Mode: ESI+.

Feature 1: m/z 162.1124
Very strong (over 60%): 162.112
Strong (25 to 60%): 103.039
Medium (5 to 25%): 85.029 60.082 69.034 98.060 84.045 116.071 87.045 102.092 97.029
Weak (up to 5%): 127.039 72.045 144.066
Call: Composition C7H16NO3+; not identified further. RT = 0.4 min.
Annotated peaks: 60.082 C3H10N+ loss of C4H6O3; 69.034 C4H5O+ loss of C3H11NO2; 72.045 C3H6NO+ loss of C4H10O2; 84.045 C4H6NO+ loss of C3H10O2; 85.029 C4H5O2+ loss of C3H11NO; 87.045 C4H7O2+ loss of C3H9NO; 98.060 C5H8NO+ loss of C2H8O2; 102.092 C5H12NO+ loss of C2H4O2; 103.039 C4H7O3+ loss of C3H9N; 116.071 C5H10NO2+ loss of C2H6O; 162.112 precursor

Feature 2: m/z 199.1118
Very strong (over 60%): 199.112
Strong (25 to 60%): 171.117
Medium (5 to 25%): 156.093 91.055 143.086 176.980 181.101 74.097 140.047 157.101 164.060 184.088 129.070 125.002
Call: Composition C14H15O+; not identified further. RT = 3.4 min.
Annotated peaks: 91.055 C7H7+ loss of C7H8O; 129.070 C10H9+ loss of C4H6O; 143.086 C11H11+ loss of C3H4O; 156.093 C12H12+•; 157.101 C12H13+ loss of C2H2O; 171.117 C13H15+ loss of CO; 181.101 C14H13+ loss of H2O; 184.088 C13H12O+•; 199.112 precursor

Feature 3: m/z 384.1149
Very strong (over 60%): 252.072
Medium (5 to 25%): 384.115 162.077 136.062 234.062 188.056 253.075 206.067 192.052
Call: [M+H]+ of S-N6-succinyladenosine (C14H17N5O8); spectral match. n1(C2OC(CO)C(O)C2O)cnc2c(NC(CC(=O)O)C(=O)O)ncnc21. RT = 0.6 min.
Annotated peaks: 136.062 C5H6N5+ protonated adenine; 192.052 C7H6N5O2+ loss of C7H12O6; 252.072 C9H10N5O4+ from *n1cnc2c(NC(CC(=O)O)C(=O)O)ncnc21; 384.115 precursor

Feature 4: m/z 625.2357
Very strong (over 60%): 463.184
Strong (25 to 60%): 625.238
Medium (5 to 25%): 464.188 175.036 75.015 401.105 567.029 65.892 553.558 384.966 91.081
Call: Unknown. RT = 3.2 min

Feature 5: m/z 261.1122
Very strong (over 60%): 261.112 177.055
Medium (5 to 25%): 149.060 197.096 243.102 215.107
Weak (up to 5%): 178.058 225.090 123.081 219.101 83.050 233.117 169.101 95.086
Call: Composition C15H17O4+; not identified further. RT = 3.1 min.
Annotated peaks: 83.050 C5H7O+ loss of C10H10O3; 123.081 C8H11O+ loss of C7H6O3; 149.060 C9H9O2+ loss of C6H8O2; 177.055 C10H9O3+ loss of C5H8O; 197.096 C14H13O+ loss of CH2O2 + H2O; 215.107 C14H15O2+ loss of CH2O2; 219.101 C13H15O3+ loss of C2H2O; 225.090 C15H13O2+ loss of 2 H2O; 233.117 C14H17O3+ loss of CO; 243.102 C15H15O3+ loss of H2O; 261.112 precursor

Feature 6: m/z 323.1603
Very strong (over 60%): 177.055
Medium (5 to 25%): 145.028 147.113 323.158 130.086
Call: Ion C16H23N2O5+, likely [M+H]+ of C16H22N2O5; structure open. RT = 2.0 min.
Annotated peaks: 130.086 C6H12NO2+ loss of C10H11NO3; 145.028 C9H5O2+ loss of C7H18N2O3; 147.113 C6H15N2O2+ loss of C10H8O3; 177.055 C10H9O3+ loss of C6H14N2O2; 323.158 precursor
Possible structures for C16H22N2O5 [M+H]+ (probability): Feruloyl lysine, COc1cc(C=CC(=O)NCCCCC(N)C(=O)O)ccc1O (in silico): 0.12; COc1cc(C=CC(=O)NC(CCCCN)C(=O)O)ccc1O (in silico): 0.03; none of these: 0.85

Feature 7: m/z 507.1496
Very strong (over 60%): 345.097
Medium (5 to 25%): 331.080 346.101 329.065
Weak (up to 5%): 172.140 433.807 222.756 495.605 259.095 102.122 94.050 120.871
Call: No confident match or formula. RT = 3.5 min

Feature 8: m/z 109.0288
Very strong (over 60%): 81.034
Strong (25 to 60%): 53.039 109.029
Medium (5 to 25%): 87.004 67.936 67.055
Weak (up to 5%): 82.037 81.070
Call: Composition C6H5O2+; not identified further. RT = 0.5 min.
Annotated peaks: 53.039 C4H5+ loss of C2O2; 81.034 C5H5O+ loss of CO; 109.029 precursor
Possible structures (probability): 1,4-benzoquinone, O=C1C=CC(=O)C=C1 as [M+H]+: 0.27; 5-Hydroxymethyl-2-furancarboxaldehyde, O=Cc1ccc(CO)o1 as [M+H-H2O]+: 0.10; 1,2-Benzoquinone, O=C1C=CC=CC1=O as [M+H]+: 0.06; none of these: 0.57

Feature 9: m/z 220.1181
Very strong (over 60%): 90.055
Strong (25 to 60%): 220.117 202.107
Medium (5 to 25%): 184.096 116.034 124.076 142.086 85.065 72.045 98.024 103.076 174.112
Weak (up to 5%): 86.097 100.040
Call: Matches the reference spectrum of pantothenic acid. Formula C9H17NO5, ion [M+H]+, structure CC(C)(CO)C(O)C(=O)NCCC(=O)O. No standard was run, so an isomer is possible. RT = 0.5 min.
Annotated peaks: 72.045 C3H6NO+ loss of C6H12O4; 85.065 C5H9O+ loss of C4H9NO4; 86.097 C5H12N+ loss of C4H6O5; 90.055 C3H8NO2+ loss of C6H10O3; 98.024 C4H4NO2+ loss of C5H14O3; 100.040 C4H6NO2+ loss of C5H12O3; 103.076 C5H11O2+ from *C(O)C(C)(C)CO; 116.034 C4H6NO3+ from *C(=O)NCCC(=O)O; 124.076 C7H10NO+ loss of C2H8O4; 142.086 C7H12NO2+ loss of C2H6O3; 174.112 C8H16NO3+ loss of CH2O2; 184.096 C9H14NO3+ loss of 2 H2O; 202.107 C9H16NO4+ loss of H2O; 220.117 precursor

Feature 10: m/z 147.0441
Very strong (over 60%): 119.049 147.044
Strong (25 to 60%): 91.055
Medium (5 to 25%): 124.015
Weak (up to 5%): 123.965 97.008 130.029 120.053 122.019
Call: Composition C9H7O2+; not identified further. RT = 2.3 min.
Annotated peaks: 91.055 C7H7+ loss of C2O2; 119.049 C8H7O+ loss of CO; 147.044 precursor

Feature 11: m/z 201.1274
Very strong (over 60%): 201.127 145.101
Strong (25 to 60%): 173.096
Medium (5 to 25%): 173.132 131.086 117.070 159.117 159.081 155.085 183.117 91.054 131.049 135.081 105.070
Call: Composition C14H17O+; not identified further. RT = 3.3 min.
Annotated peaks: 91.054 C7H7+ loss of C7H10O; 105.070 C8H9+ loss of C6H8O; 117.070 C9H9+ loss of C5H8O; 131.049 C9H7O+ loss of C5H10; 131.086 C10H11+ loss of C4H6O; 135.081 C9H11O+ loss of C5H6; 145.101 C11H13+ loss of C3H4O; 155.085 C12H11+ loss of C2H6O; 159.081 C11H11O+ loss of C3H6; 159.117 C12H15+ loss of C2H2O; 173.096 C12H13O+ loss of C2H4; 173.132 C13H17+ loss of CO; 183.117 C14H15+ loss of H2O; 201.127 precursor

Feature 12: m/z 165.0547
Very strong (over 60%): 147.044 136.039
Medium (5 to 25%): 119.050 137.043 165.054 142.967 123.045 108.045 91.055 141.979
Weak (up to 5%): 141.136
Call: Composition C9H9O3+; not identified further. RT = 0.7 min.
Annotated peaks: 91.055 C7H7+ loss of C2H2O3; 119.050 C8H7O+ loss of CH2O2; 123.045 C7H7O2+ loss of C2H2O; 147.044 C9H7O2+ loss of H2O; 165.054 precursor

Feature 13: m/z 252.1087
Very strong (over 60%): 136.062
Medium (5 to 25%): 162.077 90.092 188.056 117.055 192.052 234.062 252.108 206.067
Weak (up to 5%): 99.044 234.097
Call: Level 3: C10H13N5O3 | [M+H]+ | Deoxyadenosine or isomer | Nc1ncnc2c1ncn2C1CC(O)C(CO)O1 The isomer cordycepin (Nc1ncnc2c1ncn2C1OC(CO)CC1O) fits about as well. Compound class: Nucleosides, nucleotides, and analogues / Purine nucleosides. RT = 0.4 min.
Annotated peaks: 99.044 C5H7O2+ loss of C5H7N5O; 117.055 C5H9O3+ loss of C5H5N5; 136.062 C5H6N5+ loss of C5H8O3; 252.108 precursor

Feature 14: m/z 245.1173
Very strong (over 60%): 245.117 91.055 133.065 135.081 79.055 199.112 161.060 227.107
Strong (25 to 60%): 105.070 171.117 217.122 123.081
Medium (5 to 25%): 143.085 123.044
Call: Composition C15H17O3+; not identified further. RT = 3.4 min.
Annotated peaks: 79.055 C6H7+ loss of C9H10O3; 91.055 C7H7+ loss of C8H10O3; 105.070 C8H9+ loss of C7H8O3; 123.044 C7H7O2+ loss of C8H10O; 123.081 C8H11O+ loss of C7H6O2; 133.065 C9H9O+ loss of C6H8O2; 135.081 C9H11O+ loss of C6H6O2; 143.085 C11H11+ loss of C4H6O3; 161.060 C10H9O2+ loss of C5H8O; 171.117 C13H15+ loss of C2H2O3; 199.112 C14H15O+ loss of CH2O2; 217.122 C14H17O2+ loss of CO; 227.107 C15H15O2+ loss of H2O; 245.117 precursor

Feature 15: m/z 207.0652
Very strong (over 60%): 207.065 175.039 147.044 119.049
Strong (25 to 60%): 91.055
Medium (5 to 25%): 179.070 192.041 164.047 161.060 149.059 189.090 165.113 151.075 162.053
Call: Sinapic acid, C11H12O5, [M+H-H2O]+, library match (level 2). SMILES COc1cc(C=CC(=O)O)cc(OC)c1O. (Phenylpropanoids and polyketides / Cinnamic acids and derivatives). RT = 3.4 min.
Annotated peaks: 91.055 C7H7+ benzyl/tropylium; 119.049 C8H7O+ loss of C3H4O3; 147.044 C9H7O2+ coumaroyl acylium; 175.039 C10H7O3+ loss of CH4O; 179.070 C10H11O3+ loss of CO; 192.041 C10H8O4+•; 207.065 precursor

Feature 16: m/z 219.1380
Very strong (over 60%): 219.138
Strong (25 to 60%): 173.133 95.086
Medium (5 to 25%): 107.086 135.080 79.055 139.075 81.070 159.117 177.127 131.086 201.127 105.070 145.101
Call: Composition C14H19O2+; not identified further. RT = 3.3 min.
Annotated peaks: 79.055 C6H7+ loss of C8H12O2; 81.070 C6H9+ loss of C8H10O2; 95.086 C7H11+ loss of C7H8O2; 105.070 C8H9+ loss of C6H10O2; 107.086 C8H11+ loss of C6H8O2; 131.086 C10H11+ loss of C4H8O2; 135.080 C9H11O+ loss of C5H8O; 139.075 C8H11O2+ loss of C6H8; 145.101 C11H13+ loss of C3H6O2; 159.117 C12H15+ loss of C2H4O2; 173.133 C13H17+ loss of CH2O2; 177.127 C12H17O+ loss of C2H2O; 201.127 C14H17O+ loss of H2O; 219.138 precursor

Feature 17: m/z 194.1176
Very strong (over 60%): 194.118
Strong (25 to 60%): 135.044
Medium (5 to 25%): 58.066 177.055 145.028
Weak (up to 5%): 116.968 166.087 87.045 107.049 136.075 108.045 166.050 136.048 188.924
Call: Composition C11H16NO2+; not identified further. RT = 2.1 min.
Annotated peaks: 58.066 C3H8N+ loss of C8H8O2; 87.045 C4H7O2+ loss of C7H9N; 107.049 C7H7O+ loss of C4H9NO; 108.045 C6H6NO+ loss of C5H10O; 135.044 C8H7O2+ loss of C3H9N; 136.075 C8H10NO+ loss of C3H6O; 166.087 C9H12NO2+ loss of C2H4; 194.118 precursor
Possible structures (probability): (3-carboxyphenyl)methyl-trimethylazanium, C[N+](C)(C)Cc1cccc(C(=O)O)c1 as [M]+: 0.18; (4-carboxyphenyl)methyl-trimethylazanium, C[N+](C)(C)Cc1ccc(C(=O)O)cc1 as [M]+: 0.18; 1,3-Benzodioxolylbutanamine, CCC(N)Cc1ccc2c(c1)OCO2 as [M+H]+: 0.05; none of these: 0.59

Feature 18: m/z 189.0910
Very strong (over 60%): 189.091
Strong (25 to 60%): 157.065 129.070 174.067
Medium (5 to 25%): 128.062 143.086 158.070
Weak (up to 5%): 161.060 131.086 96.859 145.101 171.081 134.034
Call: Composition C12H13O2+; not identified further. RT = 3.1 min.
Annotated peaks: 128.062 C10H8+•; 129.070 C10H9+ loss of C2H4O2; 131.086 C10H11+ loss of C2H2O2; 143.086 C11H11+ loss of CH2O2; 145.101 C11H13+ loss of CO2; 157.065 C11H9O+ loss of CH4O; 161.060 C10H9O2+ loss of C2H4; 171.081 C12H11O+ loss of H2O; 174.067 C11H10O2+•; 189.091 precursor

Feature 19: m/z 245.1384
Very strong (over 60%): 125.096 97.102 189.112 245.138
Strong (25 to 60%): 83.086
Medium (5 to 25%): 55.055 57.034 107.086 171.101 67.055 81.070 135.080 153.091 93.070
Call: Level 3: related to the [M+H]+ ion of Diethyl 2-methyl-3-oxosuccinate, CCOC(=O)C(=O)C(C)C(=O)OCC, with +C3H6 (+42.0470 Da). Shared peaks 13, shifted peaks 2. That gives C12H20O5 ([M+H]+). The formula is firmer than the structure. RT = 3.1 min.
Annotated peaks: 55.055 C4H7+ loss of C8H14O5; 57.034 C3H5O+ loss of C9H16O4; 67.055 C5H7+ loss of C7H14O5; 81.070 C6H9+ loss of C6H12O5; 83.086 C6H11+ loss of C6H10O5; 93.070 C7H9+ loss of C5H12O5; 97.102 C7H13+ loss of C5H8O5; 107.086 C8H11+ loss of C4H10O5; 125.096 C8H13O+ loss of C4H8O4; 135.080 C9H11O+ loss of C3H10O4; 153.091 C9H13O2+ loss of C3H8O3; 171.101 C9H15O3+ loss of C3H6O2; 189.112 C9H17O4+ loss of C3H4O; 245.138 precursor

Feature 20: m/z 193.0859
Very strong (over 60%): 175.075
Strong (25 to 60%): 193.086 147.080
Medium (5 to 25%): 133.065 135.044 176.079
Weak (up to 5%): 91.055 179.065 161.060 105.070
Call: Ion C11H13O3+, likely [M+H]+ of C11H12O3; structure open. RT = 3.4 min.
Annotated peaks: 91.055 C7H7+ loss of C4H6O3; 133.065 C9H9O+ loss of C2H4O2; 135.044 C8H7O2+ loss of C3H6O; 147.080 C10H11O+ loss of CH2O2; 175.075 C11H11O2+ loss of H2O; 193.086 precursor
Possible structures for C11H12O3 [M+H]+ (probability): 5-Methylmellein, Cc1ccc(O)c2c1CC(C)OC2=O: 0.13; 8-methoxy-3-methyl-3,4-dihydro-1H-2-benzopyran-1-one, COc1cccc2c1C(=O)OC(C)C2: 0.13; 8-hydroxy-3,7-dimethyl-3,4-dihydroisochromen-1-one, Cc1ccc2c(c1O)C(=O)OC(C)C2: 0.05; 8-hydroxy-3,6-dimethyl-3,4-dihydroisochromen-1-one, Cc1cc(O)c2c(c1)CC(C)OC2=O: 0.05; none of these: 0.64

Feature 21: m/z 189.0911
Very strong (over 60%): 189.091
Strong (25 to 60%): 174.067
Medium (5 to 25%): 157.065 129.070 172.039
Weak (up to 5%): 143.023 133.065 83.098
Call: Composition C12H13O2+; not identified further. RT = 2.6 min.
Annotated peaks: 129.070 C10H9+ loss of C2H4O2; 133.065 C9H9O+ loss of C3H4O; 157.065 C11H9O+ loss of CH4O; 174.067 C11H10O2+•; 189.091 precursor

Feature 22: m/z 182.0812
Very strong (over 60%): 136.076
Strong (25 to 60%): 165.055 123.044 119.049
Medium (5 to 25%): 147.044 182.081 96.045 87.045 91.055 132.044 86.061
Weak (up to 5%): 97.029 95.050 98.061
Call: Neutral formula C9H11NO3 ([M+H]+); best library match Tyrosine, SMILES OC(=O)C(N)Cc1ccc(O)cc1. Compound class: Organic acids and derivatives / Carboxylic acids and derivatives. RT = 0.4 min.
Annotated peaks: 91.055 C7H7+ loss of C2H5NO3; 95.050 C6H7O+ loss of C3H5NO2; 119.049 C8H7O+ loss of CH5NO2; 123.044 C7H7O2+ loss of C2H5NO; 136.076 C8H10NO+ loss of CH2O2; 147.044 C9H7O2+ loss of H2O + NH3; 165.055 C9H9O3+ loss of NH3; 182.081 precursor

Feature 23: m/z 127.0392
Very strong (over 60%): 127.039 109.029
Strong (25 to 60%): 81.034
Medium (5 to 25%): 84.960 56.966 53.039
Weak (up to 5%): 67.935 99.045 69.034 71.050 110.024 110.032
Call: Composition C6H7O3+; not identified further. RT = 0.6 min.
Annotated peaks: 53.039 C4H5+ loss of C2H2O3; 69.034 C4H5O+ loss of C2H2O2; 71.050 C4H7O+ loss of C2O2; 81.034 C5H5O+ loss of CH2O2; 99.045 C5H7O2+ loss of CO; 109.029 C6H5O2+ loss of H2O; 127.039 precursor

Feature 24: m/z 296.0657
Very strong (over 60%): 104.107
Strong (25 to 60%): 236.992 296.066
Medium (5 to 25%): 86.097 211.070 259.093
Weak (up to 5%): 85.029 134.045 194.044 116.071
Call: Best structure, with high confidence: Glycero-3-phosphocholine, C[N+](C)(C)CCOP(=O)([O-])OCC(O)CO (C8H20NO6P, [M+K]+). Likely class: Glycerophospholipids. RT = 0.3 min.
Annotated peaks: 85.029 C4H5O2+; 86.097 C5H12N+; 104.107 C5H14NO+ choline; 236.992 C5H11KO6P+ from *CCOP(=O)([O-])OCC(O)CO; 296.066 precursor
Possible structures for C8H20NO6P [M+K]+ (probability): Glycero-3-phosphocholine, C[N+](C)(C)CCOP(=O)([O-])OCC(O)CO: 0.92; none of these: 0.08

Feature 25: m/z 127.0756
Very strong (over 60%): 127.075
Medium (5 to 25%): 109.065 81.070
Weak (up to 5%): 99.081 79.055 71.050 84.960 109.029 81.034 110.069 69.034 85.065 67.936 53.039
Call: Ion C7H11O2+, likely [M+H]+ of C7H10O2; structure open. RT = 3.4 min.
Annotated peaks: 53.039 C4H5+ loss of C3H6O2; 69.034 C4H5O+ loss of C3H6O; 71.050 C4H7O+ loss of C3H4O; 79.055 C6H7+ loss of CH4O2; 81.034 C5H5O+ loss of C2H6O; 81.070 C6H9+ loss of CH2O2; 85.065 C5H9O+ loss of C2H2O; 99.081 C6H11O+ loss of CO; 109.065 C7H9O+ loss of H2O; 127.075 precursor
Possible structures for C7H10O2 [M+H]+ (probability): CC1CC(C)C(=O)C1=O: 0.15; 1-Cyclohexene-1-carboxylic acid, O=C(O)C1=CCCCC1: 0.11; 3,4-Dimethyl-1,2-cyclopentanedione, CC1CC(=O)C(=O)C1C: 0.05; 3-Methyl-1,2-cyclohexanedione, CC1CCCC(=O)C1=O: 0.05; 3,3-dimethylcyclopentane-1,2-dione, CC1(C)CCC(=O)C1=O: 0.03; none of these: 0.61

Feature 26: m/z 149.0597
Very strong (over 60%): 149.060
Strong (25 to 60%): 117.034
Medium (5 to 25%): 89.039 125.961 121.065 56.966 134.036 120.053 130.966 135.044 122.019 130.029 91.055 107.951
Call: Composition C9H9O2+; not identified further. RT = 2.8 min.
Annotated peaks: 89.039 C7H5+ loss of C2H4O2; 91.055 C7H7+ loss of C2H2O2; 117.034 C8H5O+ loss of CH4O; 121.065 C8H9O+ loss of CO; 134.036 C8H6O2+•; 135.044 C8H7O2+ loss of CH2; 149.060 precursor

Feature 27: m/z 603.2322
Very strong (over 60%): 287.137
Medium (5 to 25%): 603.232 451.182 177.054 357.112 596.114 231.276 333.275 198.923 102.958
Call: Unknown. RT = 3.4 min

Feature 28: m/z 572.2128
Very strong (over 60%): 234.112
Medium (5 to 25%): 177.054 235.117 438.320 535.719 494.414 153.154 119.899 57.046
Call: Not annotated. RT = 3.0 min

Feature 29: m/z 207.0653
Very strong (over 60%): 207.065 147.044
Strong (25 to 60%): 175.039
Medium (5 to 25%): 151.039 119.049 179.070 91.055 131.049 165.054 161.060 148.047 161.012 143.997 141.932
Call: Composition C11H11O4+; not identified further. RT = 2.6 min.
Annotated peaks: 91.055 C7H7+ loss of C4H4O4; 119.049 C8H7O+ loss of C3H4O3; 131.049 C9H7O+ loss of C2H4O3; 147.044 C9H7O2+ loss of C2H4O2; 151.039 C8H7O3+ loss of C3H4O; 161.060 C10H9O2+ loss of CH2O2; 165.054 C9H9O3+ loss of C2H2O; 175.039 C10H7O3+ loss of CH4O; 179.070 C10H11O3+ loss of CO; 207.065 precursor

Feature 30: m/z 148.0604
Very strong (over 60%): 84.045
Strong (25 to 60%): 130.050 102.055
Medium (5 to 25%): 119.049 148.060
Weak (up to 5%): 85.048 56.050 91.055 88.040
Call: Putatively glutamic acid (C5H9NO4, [M+H]+): NC(CCC(=O)O)C(=O)O. Compound class: Organic acids and derivatives / Carboxylic acids and derivatives. RT = 0.4 min.
Annotated peaks: 56.050 C3H6N+ loss of C2H4O4; 84.045 C4H6NO+ loss of CH2O2 + H2O; 102.055 C4H8NO2+ loss of CH2O2; 130.050 C5H8NO3+ loss of H2O; 148.060 precursor

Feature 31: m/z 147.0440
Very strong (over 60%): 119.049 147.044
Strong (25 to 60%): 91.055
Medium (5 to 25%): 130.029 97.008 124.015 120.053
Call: Composition C9H7O2+; not identified further. May be an in-source fragment. RT = 1.1 min.
Annotated peaks: 91.055 C7H7+ loss of C2O2; 119.049 C8H7O+ loss of CO; 147.044 precursor

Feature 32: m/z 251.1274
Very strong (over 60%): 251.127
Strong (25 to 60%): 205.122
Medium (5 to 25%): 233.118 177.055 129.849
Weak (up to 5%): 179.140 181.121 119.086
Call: Ion C14H19O4+, likely [M+H]+ of C14H18O4; structure open. RT = 3.2 min.
Annotated peaks: 119.086 C9H11+ loss of C5H8O4; 177.055 C10H9O3+ loss of C4H10O; 205.122 C13H17O2+ loss of CH2O2; 233.118 C14H17O3+ loss of H2O; 251.127 precursor
Possible structures for C14H18O4 [M+H]+ (probability): Trolox, Cc1c(C)c2c(c(C)c1O)CCC(C)(C(=O)O)O2: 0.21; none of these: 0.79

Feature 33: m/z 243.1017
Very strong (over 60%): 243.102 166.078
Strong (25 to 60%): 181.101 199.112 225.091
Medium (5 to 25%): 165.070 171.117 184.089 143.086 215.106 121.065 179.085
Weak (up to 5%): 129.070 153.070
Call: Composition C15H15O3+; not identified further. RT = 3.5 min.
Annotated peaks: 121.065 C8H9O+ loss of C7H6O2; 129.070 C10H9+ loss of C5H6O3; 143.086 C11H11+ loss of C4H4O3; 153.070 C12H9+ loss of C3H6O3; 165.070 C13H9+ loss of C2H6O3; 166.078 C13H10+•; 171.117 C13H15+ loss of C2O3; 179.085 C14H11+ loss of CH2O2 + H2O; 181.101 C14H13+ loss of CH2O3; 184.089 C13H12O+•; 199.112 C14H15O+ loss of CO2; 215.106 C14H15O2+ loss of CO; 225.091 C15H13O2+ loss of H2O; 243.102 precursor

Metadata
MS platform: Q Exactive
Run type: blank
Method: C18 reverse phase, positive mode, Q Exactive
Dataset: ONR Primary - Stool and Plasma
Tags: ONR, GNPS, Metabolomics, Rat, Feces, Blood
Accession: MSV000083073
